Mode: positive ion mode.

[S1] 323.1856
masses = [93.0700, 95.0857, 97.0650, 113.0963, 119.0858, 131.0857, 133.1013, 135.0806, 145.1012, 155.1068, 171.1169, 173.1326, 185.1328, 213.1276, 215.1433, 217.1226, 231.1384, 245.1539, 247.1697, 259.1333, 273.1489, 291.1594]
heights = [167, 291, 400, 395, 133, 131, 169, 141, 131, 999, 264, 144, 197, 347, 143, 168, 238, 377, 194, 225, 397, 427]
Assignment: Composition C18H27O5+; not identified further. Estimated probability 0.99. Retention 9.1 min.

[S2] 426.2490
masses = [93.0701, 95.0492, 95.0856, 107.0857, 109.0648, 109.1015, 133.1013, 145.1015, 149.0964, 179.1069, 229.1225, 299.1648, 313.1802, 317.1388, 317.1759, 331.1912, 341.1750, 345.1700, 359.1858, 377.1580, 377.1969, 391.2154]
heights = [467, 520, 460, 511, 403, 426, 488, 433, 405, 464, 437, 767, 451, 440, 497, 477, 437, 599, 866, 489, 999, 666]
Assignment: Ion C22H36NO7+, likely [M+NH4]+ of C22H32O7; structure open. Estimated probability 0.98. Retention 9.1 min.

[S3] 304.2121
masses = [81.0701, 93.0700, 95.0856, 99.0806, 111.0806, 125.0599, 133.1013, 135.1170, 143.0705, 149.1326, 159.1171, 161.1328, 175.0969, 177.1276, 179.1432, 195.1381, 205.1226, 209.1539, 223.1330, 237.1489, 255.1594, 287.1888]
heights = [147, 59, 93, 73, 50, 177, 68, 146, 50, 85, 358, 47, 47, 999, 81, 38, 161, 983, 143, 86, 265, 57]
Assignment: Composition C15H30NO5+; not identified further. Estimated probability 1.00. Retention 9.2 min.

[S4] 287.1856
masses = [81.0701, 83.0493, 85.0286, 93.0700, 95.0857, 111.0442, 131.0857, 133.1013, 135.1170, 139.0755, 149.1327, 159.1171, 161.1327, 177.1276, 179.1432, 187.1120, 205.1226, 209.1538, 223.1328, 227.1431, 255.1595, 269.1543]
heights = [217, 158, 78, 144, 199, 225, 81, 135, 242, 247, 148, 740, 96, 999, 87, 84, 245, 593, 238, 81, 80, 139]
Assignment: Ion C15H27O5+, likely [M+H]+ of C15H26O5; structure open. Estimated probability 0.95. Retention 9.2 min.

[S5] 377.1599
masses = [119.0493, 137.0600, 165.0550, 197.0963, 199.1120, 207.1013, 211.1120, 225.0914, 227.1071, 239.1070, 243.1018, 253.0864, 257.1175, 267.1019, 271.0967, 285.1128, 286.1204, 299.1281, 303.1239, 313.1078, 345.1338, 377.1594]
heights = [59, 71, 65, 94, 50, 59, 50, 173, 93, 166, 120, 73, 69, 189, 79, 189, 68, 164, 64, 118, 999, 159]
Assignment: Composition C20H25O7+; not identified further. Estimated probability 0.98. Retention 9.2 min.

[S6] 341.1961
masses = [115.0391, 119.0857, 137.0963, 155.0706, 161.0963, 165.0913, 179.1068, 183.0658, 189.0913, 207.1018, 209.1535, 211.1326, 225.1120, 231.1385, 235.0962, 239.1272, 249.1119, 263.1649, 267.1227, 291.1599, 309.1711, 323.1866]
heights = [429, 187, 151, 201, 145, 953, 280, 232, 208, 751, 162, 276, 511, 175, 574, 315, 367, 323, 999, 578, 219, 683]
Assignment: Composition C18H29O6+; not identified further. Estimated probability 0.97. Retention 9.2 min.

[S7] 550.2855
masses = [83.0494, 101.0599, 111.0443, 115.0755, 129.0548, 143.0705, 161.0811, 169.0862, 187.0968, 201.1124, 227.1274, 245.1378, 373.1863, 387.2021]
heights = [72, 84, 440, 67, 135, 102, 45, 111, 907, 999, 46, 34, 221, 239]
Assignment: Ion C25H44NO12+, likely [M+NH4]+ of C25H40O12; structure open. Likely class: Carboxylic acids and derivatives. Estimated probability 0.99. Retention 9.3 min.

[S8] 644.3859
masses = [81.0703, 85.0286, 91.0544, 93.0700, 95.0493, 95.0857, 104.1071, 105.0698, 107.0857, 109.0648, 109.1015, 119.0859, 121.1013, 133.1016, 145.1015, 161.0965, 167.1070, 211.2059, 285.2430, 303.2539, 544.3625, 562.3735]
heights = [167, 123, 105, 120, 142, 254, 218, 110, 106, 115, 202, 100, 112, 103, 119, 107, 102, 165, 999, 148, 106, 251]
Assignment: Composition C29H58NO14+; not identified further. Estimated probability 1.00. Retention 9.3 min.

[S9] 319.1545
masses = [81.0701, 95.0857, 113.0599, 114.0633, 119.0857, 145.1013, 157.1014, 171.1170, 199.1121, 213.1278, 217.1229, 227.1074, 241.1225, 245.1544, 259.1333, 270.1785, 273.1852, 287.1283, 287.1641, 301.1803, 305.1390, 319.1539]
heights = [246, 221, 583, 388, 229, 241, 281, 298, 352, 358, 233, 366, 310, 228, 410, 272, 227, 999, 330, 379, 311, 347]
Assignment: Composition C18H23O5+; not identified further. Estimated probability 1.00. Retention 9.3 min.

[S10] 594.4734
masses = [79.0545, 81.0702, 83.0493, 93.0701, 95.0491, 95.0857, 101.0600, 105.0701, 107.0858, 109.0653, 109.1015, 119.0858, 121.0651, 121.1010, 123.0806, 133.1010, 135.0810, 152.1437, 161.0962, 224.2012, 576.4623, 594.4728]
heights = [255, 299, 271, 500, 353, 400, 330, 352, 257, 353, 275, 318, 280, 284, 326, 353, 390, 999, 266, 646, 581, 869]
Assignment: Tentative composition C35H64NO6+. Estimated probability 0.78. Retention 9.4 min.

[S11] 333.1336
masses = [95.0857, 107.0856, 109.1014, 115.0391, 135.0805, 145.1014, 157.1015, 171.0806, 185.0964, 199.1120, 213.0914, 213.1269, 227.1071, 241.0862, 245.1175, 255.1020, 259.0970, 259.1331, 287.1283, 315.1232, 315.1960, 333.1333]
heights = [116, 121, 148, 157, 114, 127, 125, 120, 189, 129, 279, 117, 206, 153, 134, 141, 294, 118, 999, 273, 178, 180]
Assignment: Ion C18H21O6+, likely [M+H]+ of C18H20O6; structure open. Estimated probability 0.87. Retention 9.4 min.

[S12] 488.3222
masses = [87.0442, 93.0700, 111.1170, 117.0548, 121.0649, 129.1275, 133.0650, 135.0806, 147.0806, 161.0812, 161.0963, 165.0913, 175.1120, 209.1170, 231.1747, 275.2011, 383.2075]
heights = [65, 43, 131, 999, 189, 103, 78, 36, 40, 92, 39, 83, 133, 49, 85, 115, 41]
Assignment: Ion C25H46NO8+, likely [M+NH4]+ of C25H42O8; structure open. Estimated probability 0.96. Retention 9.4 min.

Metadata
Source given for the study: Ocean Environmental Samples
Acquired on: Q Exactive
Method: Q Exactive LC-MS
Title: 220420 PlumesBlooms EnvMetabOrbi
Tags: Ocean
Accession: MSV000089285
